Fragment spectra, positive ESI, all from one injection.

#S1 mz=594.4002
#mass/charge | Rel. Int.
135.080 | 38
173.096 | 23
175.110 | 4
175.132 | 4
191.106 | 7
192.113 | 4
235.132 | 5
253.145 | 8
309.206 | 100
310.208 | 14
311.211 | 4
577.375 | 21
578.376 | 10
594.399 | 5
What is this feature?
Ion C33H56NO8+, likely [M+NH4]+ of C33H52O8; structure open. Likely class: Benzene and substituted derivatives. Retention time: 388 s.
Ranked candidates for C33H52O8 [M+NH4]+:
CCCCOCCOCC(O)COc1ccc(C(C)(C)c2ccc(OCC(O)COCCOCCCC)cc2)cc1 (in silico): 21%
something else: 79%
Annotated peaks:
135.080: C9H11O+
173.096: C12H13O+
175.132: C9H19O3+
191.106: C12H15O2+
235.132: C14H19O3+
253.145: C14H21O4+
309.206: C18H29O4+
577.375: C33H53O8+
594.399: C33H56NO8+ (precursor)

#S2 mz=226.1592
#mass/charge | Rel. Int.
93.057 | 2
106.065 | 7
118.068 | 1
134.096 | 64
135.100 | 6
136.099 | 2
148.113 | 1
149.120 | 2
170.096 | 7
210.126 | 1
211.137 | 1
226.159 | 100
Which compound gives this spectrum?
Composition C16H20N+; not identified further. Retention time: 401 s.
Annotated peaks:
106.065: C7H8N+
134.096: C9H12N+
170.096: C12H12N+
226.159: C16H20N+ (precursor)

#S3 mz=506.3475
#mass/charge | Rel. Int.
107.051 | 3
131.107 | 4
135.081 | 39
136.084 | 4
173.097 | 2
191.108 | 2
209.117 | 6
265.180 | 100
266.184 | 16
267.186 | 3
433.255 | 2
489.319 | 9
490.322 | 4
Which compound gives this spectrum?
Ion C29H48NO6+, likely [M+NH4]+ of C29H44O6; structure open. Likely class: Benzene and substituted derivatives. Retention time: 410 s.
Ranked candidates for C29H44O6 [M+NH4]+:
CCCCOCC(O)COc1ccc(C(C)(C)c2ccc(OCC(O)COCCCC)cc2)cc1: 30%
CC(C)COCC(O)COc1ccc(C(C)(C)c2ccc(OCC(O)COCC(C)C)cc2)cc1 (in silico): 7%
something else: 63%
Annotated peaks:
135.081: C9H11O+
209.117: C12H17O3+
265.180: C16H25O3+
489.319: C29H45O6+

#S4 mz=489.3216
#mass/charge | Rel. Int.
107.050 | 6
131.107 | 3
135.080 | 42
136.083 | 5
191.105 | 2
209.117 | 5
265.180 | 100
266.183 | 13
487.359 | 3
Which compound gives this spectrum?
Composition C29H45O6+; not identified further. Retention time: 411 s.
Annotated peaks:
107.050: C7H7O+
135.080: C9H11O+
209.117: C12H17O3+
265.180: C16H25O3+

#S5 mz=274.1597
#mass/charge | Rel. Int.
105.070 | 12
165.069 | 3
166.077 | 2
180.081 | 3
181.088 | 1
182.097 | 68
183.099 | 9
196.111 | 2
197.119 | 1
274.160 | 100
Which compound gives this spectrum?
Ion C20H20N+, likely [M+H]+ of C20H19N; structure open. Likely class: Benzene and substituted derivatives. Retention time: 412 s.
Annotated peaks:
105.070: C8H9+
165.069: C13H9+
182.097: C13H12N+
274.160: C20H20N+ (precursor)

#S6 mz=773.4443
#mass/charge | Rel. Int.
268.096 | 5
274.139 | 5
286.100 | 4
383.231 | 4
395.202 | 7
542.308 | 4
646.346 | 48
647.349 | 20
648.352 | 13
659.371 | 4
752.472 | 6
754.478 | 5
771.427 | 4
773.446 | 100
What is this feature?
Ion C42H62N4NaO8+, likely [M+Na]+ of C42H62N4O8; structure open. Likely class: Peptidomimetics. Retention time: 414 s.
Ranked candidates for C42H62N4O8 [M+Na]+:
C#CCCCC1OC(=O)C(C(C)CC)N(C)C(=O)C2CCCN2C(=O)C(Cc2ccccc2)OC(=O)C(C(C)CC)N(C)C(=O)C(C(C)C)NC(=O)C1C (in silico): 22%
something else: 78%
Annotated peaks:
268.096: C16H14NO3+
286.100: C9H17N3NaO6+
659.371: C39H51N2O7+
773.446: C42H62N4NaO8+ (precursor)

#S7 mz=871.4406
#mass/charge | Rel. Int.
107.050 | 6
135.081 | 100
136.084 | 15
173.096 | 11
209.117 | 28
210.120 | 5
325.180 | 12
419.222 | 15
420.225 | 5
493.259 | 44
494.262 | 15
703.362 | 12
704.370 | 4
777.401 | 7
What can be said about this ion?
Ion C54H63O10+, likely [M+H]+ of C54H62O10; structure open. Likely class: Benzene and substituted derivatives. Retention time: 417 s.
Ranked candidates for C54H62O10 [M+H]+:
CC(C)(c1ccc(O)cc1)c1ccc(OCC(O)COc2ccc(C(C)(C)c3ccc(OCC(O)COc4ccc(C(C)(C)c5ccc(OCC(O)CO)cc5)cc4)cc3)cc2)cc1 (in silico): 19%
something else: 81%
Annotated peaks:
107.050: C7H7O+
135.081: C9H11O+
173.096: C12H13O+
209.117: C12H17O3+
325.180: C21H25O3+
419.222: C27H31O4+
493.259: C30H37O6+
703.362: C45H51O7+
777.401: C48H57O9+

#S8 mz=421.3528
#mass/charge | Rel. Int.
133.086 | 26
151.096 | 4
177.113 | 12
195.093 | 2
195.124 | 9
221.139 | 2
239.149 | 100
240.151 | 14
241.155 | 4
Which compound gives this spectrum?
Ion C23H49O6+, likely [M+H]+ of C23H48O6; structure open. Likely class: Organooxygen compounds. Retention time: 430 s.
Ranked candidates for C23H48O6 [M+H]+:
2-[2-[2-[2-(2-tridecoxyethoxy)ethoxy]ethoxy]ethoxy]ethanol, CCCCCCCCCCCCCOCCOCCOCCOCCOCCO: 46%
CC(C)CC(C)CC(C)CC(C)COCCOCCOCCOCCOCCO: 4%
CC(C)CC(C)CCCC(C)CCOCCOCCOCCOCCOCCO: 3%
something else: 47%
Annotated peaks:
195.124: C8H19O5+
239.149: C10H23O6+

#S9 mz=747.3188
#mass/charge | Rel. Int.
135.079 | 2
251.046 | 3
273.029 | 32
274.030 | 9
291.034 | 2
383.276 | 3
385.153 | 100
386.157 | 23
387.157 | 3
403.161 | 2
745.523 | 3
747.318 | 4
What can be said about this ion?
Composition C40H54NaO8P2+; not identified further. Retention time: 449 s.

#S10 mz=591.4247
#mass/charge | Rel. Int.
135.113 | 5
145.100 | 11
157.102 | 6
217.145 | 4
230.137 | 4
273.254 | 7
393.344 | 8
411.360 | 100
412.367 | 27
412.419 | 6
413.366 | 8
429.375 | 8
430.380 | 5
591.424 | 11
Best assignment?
Ion C35H59O7+, likely [M+H]+ of C35H58O7; structure open. Retention time: 465 s.
Ranked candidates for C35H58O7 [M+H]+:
CCC(CCC(C)C1CCC2C3C(=O)C=C4CC(OC5OC(CO)C(O)C(O)C5O)CCC4(C)C3CCC12C)C(C)C: 47%
something else: 53%
Annotated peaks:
157.102: C12H13+
411.360: C29H47O+
429.375: C29H49O2+
591.424: C35H59O7+ (precursor)

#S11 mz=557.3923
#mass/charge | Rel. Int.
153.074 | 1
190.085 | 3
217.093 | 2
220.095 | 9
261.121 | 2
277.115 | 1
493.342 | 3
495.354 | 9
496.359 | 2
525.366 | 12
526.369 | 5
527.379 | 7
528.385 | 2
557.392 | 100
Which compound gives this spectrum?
Ion C31H54N2NaO5+, likely [M+Na]+ of C31H54N2O5; structure open. Retention time: 482 s.
Ranked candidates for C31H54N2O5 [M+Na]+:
CCCCCCCCCC(C)=CC(CC=CCCC(=O)N(C)C(COC)C(=O)N1CCCC1C(C)=O)OC: 33%
something else: 67%
Annotated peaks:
190.085: C11H12NO2+
217.093: C10H14N2NaO2+
261.121: C12H18N2NaO3+
277.115: C12H18N2NaO4+
495.354: C29H48N2NaO3+
525.366: C30H50N2NaO4+
527.379: C30H52N2NaO4+
557.392: C31H54N2NaO5+ (precursor)

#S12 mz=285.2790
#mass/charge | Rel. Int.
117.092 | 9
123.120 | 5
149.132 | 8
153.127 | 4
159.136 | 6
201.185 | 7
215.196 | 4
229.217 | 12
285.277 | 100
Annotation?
Composition C18H37O2+; not identified further. Retention time: 582 s.
Ranked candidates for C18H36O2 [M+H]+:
Butyl myristate, CCCCCCCCCCCCCC(=O)OCCCC: 12%
nonyl nonanoate, CCCCCCCCCOC(=O)CCCCCCCC: 12%
dodecan-6-yl hexanoate, CCCCCCC(CCCCC)OC(=O)CCCCC: 11%
Hexyl laurate, CCCCCCCCCCCC(=O)OCCCCCC: 8%
7-methyloctyl nonanoate, CCCCCCCCC(=O)OCCCCCCC(C)C (in silico): 3%
something else: 54%
Annotated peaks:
117.092: C6H13O2+
149.132: C11H17+
153.127: C10H17O+
201.185: C12H25O2+
229.217: C14H29O2+
285.277: C18H37O2+ (precursor)

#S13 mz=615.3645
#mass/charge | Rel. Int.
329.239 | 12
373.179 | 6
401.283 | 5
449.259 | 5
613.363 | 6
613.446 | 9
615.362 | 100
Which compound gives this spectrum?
Unknown. Retention time: 588 s.

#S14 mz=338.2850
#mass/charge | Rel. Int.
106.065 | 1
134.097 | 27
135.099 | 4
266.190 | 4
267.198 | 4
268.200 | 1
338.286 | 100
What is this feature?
Composition C24H36N+; not identified further. Likely class: Benzene and substituted derivatives. Retention time: 589 s.
Annotated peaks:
134.097: C9H12N+
266.190: C19H24N+
267.198: C19H25N+•
338.286: C24H36N+ (precursor)

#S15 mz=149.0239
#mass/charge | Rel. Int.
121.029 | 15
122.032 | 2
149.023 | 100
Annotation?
Composition C8H5O3+; not identified further. Retention time: 598 s.
Annotated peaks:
121.029: C7H5O2+
149.023: C8H5O3+ (precursor)

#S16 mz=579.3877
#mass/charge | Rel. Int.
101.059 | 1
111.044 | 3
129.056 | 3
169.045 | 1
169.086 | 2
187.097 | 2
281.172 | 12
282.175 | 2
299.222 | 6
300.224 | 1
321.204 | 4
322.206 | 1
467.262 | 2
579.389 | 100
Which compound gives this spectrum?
Ion C31H56NaO8+, likely [M+Na]+ of C31H56O8; structure open. Retention time: 610 s.
Annotated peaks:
101.059: C5H9O2+
111.044: C6H7O2+
169.086: C9H13O3+
187.097: C9H15O4+
281.172: C14H26NaO4+
299.222: C17H31O4+
467.262: C23H40NaO8+
579.389: C31H56NaO8+ (precursor)

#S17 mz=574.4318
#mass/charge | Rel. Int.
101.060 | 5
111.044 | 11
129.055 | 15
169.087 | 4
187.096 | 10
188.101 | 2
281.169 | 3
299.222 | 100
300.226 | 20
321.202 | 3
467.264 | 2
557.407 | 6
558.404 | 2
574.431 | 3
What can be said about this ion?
Ion C31H60NO8+, likely [M+NH4]+ of C31H56O8; structure open. Retention time: 612 s.
Annotated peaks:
101.060: C5H9O2+
111.044: C6H7O2+
129.055: C6H9O3+
187.096: C9H15O4+
299.222: C17H31O4+
557.407: C31H57O8+
574.431: C31H60NO8+ (precursor)

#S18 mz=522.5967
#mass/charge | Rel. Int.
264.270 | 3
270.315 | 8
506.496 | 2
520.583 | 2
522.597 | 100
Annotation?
Composition C36H76N+; not identified further. Retention time: 724 s.
Annotated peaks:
270.315: C18H40N+
522.597: C36H76N+ (precursor)

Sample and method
Source: Cyanobacteria
MS platform: maXis
Dataset: Cyanobacteria Plate 32 33 34
Tags: cyanobacterial extracts
MassIVE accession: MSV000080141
